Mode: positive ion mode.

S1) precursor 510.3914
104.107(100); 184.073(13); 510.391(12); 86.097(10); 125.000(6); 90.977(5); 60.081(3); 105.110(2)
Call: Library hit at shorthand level: LPC O-18:0 | C26H56NO6P | [M+H]+. The spectrum gives chain length, not branching or attachment site. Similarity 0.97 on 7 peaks. RT = 7.1 min.
Peaks: m/z 510.391 C26H57NO6P+ (precursor); m/z 184.073 C5H15NO4P+; m/z 125.000 C2H6O4P+; m/z 104.107 C5H14NO+; m/z 86.097 C5H12N+; m/z 60.081 C3H10N+

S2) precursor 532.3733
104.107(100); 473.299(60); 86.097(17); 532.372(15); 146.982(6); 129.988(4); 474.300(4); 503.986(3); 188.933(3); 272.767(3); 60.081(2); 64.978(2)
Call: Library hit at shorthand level: LPC O-18:0 | C26H56NO6P | [M+Na]+. Branching and the place of the chain on the backbone are not determined. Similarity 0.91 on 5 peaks. RT = 7.1 min.
Peaks: m/z 532.372 C26H56NNaO6P+ (precursor); m/z 473.299 C23H47NaO6P+ (C3H9N lost); m/z 146.982 C2H5NaO4P+; m/z 104.107 C5H14NO+; m/z 86.097 C5H12N+

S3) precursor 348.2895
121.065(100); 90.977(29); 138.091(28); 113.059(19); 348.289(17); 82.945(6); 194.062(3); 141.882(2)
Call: The ion is C22H38NO2+. Confidence 1.00. RT = 7.2 min.
Peaks: m/z 348.289 C22H38NO2+ (precursor); m/z 138.091 C8H12NO+; m/z 121.065 C8H9O+; m/z 113.059 C6H9O2+

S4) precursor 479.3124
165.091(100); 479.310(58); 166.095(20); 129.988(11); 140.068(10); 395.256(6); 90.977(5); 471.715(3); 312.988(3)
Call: No annotation. RT = 7.2 min

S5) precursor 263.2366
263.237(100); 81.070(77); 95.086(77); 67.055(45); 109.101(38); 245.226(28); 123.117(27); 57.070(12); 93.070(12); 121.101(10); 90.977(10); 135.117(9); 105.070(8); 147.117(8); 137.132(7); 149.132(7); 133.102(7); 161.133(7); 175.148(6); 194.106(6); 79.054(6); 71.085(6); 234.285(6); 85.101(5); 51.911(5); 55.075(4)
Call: The ion is C18H31O+. Confidence 1.00. RT = 7.2 min.
Peaks: m/z 263.237 C18H31O+ (precursor); m/z 245.226 C18H29+ (H2O lost); m/z 175.148 C13H19+ (C5H12O lost); m/z 161.133 C12H17+; m/z 149.132 C11H17+; m/z 147.117 C11H15+; m/z 137.132 C10H17+; m/z 135.117 C10H15+; m/z 133.102 C10H13+; m/z 123.117 C9H15+; m/z 121.101 C9H13+; m/z 109.101 C8H13+; m/z 105.070 C8H9+; m/z 95.086 C7H11+; m/z 93.070 C7H9+; m/z 85.101 C6H13+; m/z 81.070 C6H9+; m/z 79.054 C6H7+; m/z 71.085 C5H11+; m/z 67.055 C5H7+; m/z 57.070 C4H9+

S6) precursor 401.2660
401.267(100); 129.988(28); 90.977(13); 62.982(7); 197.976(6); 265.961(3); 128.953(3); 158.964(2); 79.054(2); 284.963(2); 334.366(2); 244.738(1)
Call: Unassigned. RT = 7.2 min

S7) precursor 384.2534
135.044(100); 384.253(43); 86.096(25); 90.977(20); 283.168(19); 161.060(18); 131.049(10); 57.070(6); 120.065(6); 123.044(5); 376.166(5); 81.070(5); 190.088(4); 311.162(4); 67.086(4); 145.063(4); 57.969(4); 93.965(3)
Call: Level 3: C24H33NO3 | [M+H]+ | guineensine or isomer | CC(C)CNC(=O)C=CC=CCCCCCCC=Cc1ccc2c(c1)OCO2 Chain, branch and double-bond positions are not determined. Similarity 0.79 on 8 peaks. RT = 7.2 min.
Peaks: m/z 384.253 C24H34NO3+ (precursor); m/z 161.060 C10H9O2+; m/z 135.044 C8H7O2+; m/z 131.049 C9H7O+; m/z 123.044 C7H7O2+; m/z 86.096 C5H12N+; m/z 57.070 C4H9+

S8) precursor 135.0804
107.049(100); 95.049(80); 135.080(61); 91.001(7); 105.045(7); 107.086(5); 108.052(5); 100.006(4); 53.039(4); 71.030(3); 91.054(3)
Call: The ion is C9H11O+. Confidence 1.00. RT = 7.3 min.
Peaks: m/z 135.080 C9H11O+ (precursor); m/z 107.086 C8H11+ (CO lost); m/z 107.049 C7H7O+ (C2H4 lost); m/z 95.049 C6H7O+ (C3H4 lost)

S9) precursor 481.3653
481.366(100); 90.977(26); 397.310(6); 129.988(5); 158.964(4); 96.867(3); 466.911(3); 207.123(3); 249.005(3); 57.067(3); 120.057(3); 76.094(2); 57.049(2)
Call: No confident match or formula. RT = 7.3 min

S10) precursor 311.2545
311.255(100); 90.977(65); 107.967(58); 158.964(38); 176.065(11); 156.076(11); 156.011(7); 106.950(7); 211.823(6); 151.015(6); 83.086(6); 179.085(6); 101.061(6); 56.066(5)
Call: Not annotated. RT = 7.3 min

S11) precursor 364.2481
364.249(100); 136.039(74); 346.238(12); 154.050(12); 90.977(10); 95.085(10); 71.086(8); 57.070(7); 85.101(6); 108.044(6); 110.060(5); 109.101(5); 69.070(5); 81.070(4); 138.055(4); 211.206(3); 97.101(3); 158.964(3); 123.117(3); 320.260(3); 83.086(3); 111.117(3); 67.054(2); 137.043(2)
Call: The ion is C21H34NO4+. Confidence 1.00. RT = 7.3 min.
Peaks: m/z 364.249 C21H34NO4+ (precursor); m/z 346.238 C21H32NO3+ (H2O lost); m/z 211.206 C14H27O+; m/z 154.050 C7H8NO3+; m/z 138.055 C7H8NO2+; m/z 136.039 C7H6NO2+; m/z 110.060 C6H8NO+; m/z 109.101 C8H13+; m/z 108.044 C6H6NO+; m/z 97.101 C7H13+; m/z 95.085 C7H11+; m/z 85.101 C6H13+; m/z 81.070 C6H9+; m/z 71.086 C5H11+; m/z 69.070 C5H9+; m/z 57.070 C4H9+

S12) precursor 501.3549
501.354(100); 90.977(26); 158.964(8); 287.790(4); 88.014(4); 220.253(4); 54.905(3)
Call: No annotation. RT = 7.3 min

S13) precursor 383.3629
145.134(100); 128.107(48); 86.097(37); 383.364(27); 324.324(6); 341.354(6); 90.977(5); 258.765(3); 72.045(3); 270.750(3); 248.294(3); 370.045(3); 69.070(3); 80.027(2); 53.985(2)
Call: Likely formula C23H46N2O2 ([M+H]+, ion C23H47N2O2+). Confidence 0.99. RT = 7.4 min.
Peaks: m/z 383.364 C23H47N2O2+ (precursor); m/z 341.354 C21H45N2O+ (C2H2O lost); m/z 145.134 C7H17N2O+; m/z 128.107 C7H14NO+; m/z 86.097 C5H12N+
Structure candidates for C23H46N2O2 [M+H]+, most likely first: 0.19 CCCCCCCCCCCCCCCC(=O)NCCCCCNC(C)=O (in silico); 0.81 none of these

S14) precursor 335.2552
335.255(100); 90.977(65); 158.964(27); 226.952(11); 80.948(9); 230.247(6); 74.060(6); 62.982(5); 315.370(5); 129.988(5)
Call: No annotation. RT = 7.4 min

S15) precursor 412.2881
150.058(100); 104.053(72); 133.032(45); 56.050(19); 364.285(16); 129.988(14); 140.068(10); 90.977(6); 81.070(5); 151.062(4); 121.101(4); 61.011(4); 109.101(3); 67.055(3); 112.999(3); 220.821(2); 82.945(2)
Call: Likely formula C23H41NO3S ([M+H]+, ion C23H42NO3S+). Confidence 0.96. RT = 7.4 min.
Peaks: m/z 364.285 C22H38NO3+ (CH4S lost); m/z 150.058 C5H12NO2S+; m/z 133.032 C5H9O2S+; m/z 104.053 C4H10NS+; m/z 81.070 C6H9+; m/z 56.050 C3H6N+

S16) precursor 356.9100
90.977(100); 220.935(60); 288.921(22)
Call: Not annotated. RT = 7.4 min

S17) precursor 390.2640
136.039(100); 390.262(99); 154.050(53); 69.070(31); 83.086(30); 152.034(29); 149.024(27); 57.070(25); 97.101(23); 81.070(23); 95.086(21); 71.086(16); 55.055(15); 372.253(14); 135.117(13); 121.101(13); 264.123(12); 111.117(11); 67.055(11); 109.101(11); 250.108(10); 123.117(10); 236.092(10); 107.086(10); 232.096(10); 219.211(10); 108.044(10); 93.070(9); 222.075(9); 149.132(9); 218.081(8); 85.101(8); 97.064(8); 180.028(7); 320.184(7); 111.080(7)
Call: Likely formula C23H35NO4 ([M+H]+, ion C23H36NO4+). Confidence 0.92. RT = 7.5 min.
Peaks: m/z 390.262 C23H36NO4+ (precursor); m/z 372.253 C23H34NO3+ (H2O lost); m/z 264.123 C14H18NO4+; m/z 250.108 C13H16NO4+; m/z 236.092 C12H14NO4+; m/z 232.096 C13H14NO3+; m/z 222.075 C11H12NO4+; m/z 219.211 C16H27+; m/z 218.081 C12H12NO3+; m/z 180.028 C8H6NO4+; m/z 154.050 C7H8NO3+; m/z 152.034 C7H6NO3+; m/z 149.132 C11H17+; m/z 149.024 C8H5O3+; m/z 136.039 C7H6NO2+; m/z 135.117 C10H15+; m/z 123.117 C9H15+; m/z 121.101 C9H13+; m/z 111.117 C8H15+; m/z 111.080 C7H11O+; m/z 109.101 C8H13+; m/z 108.044 C6H6NO+; m/z 107.086 C8H11+; m/z 97.101 C7H13+; m/z 97.064 C6H9O+; m/z 95.086 C7H11+; m/z 93.070 C7H9+; m/z 85.101 C6H13+; m/z 83.086 C6H11+; m/z 81.070 C6H9+; m/z 71.086 C5H11+; m/z 69.070 C5H9+; m/z 67.055 C5H7+; m/z 57.070 C4H9+; m/z 55.055 C4H7+

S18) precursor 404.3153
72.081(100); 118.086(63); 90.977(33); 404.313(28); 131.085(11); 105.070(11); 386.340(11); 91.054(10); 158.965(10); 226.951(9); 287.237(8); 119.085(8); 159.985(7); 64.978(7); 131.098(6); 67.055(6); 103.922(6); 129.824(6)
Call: Likely formula C25H41NO3 ([M+H]+, ion C25H42NO3+). Confidence 0.91. RT = 7.5 min.
Peaks: m/z 404.313 C25H42NO3+ (precursor); m/z 287.237 C20H31O+; m/z 131.085 C10H11+; m/z 119.085 C9H11+; m/z 118.086 C5H12NO2+; m/z 105.070 C8H9+; m/z 91.054 C7H7+; m/z 72.081 C4H10N+; m/z 67.055 C5H7+

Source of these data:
Organism or sample type: Homo sapiens
Mass spectrometer: Q Exactive
Preparation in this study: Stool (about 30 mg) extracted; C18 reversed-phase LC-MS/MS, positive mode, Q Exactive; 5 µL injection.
Material: feces
Clinical group: inflammatory bowel disease
Method: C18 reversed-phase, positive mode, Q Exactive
Study: SEED - Hyperbaric
Keywords: stool
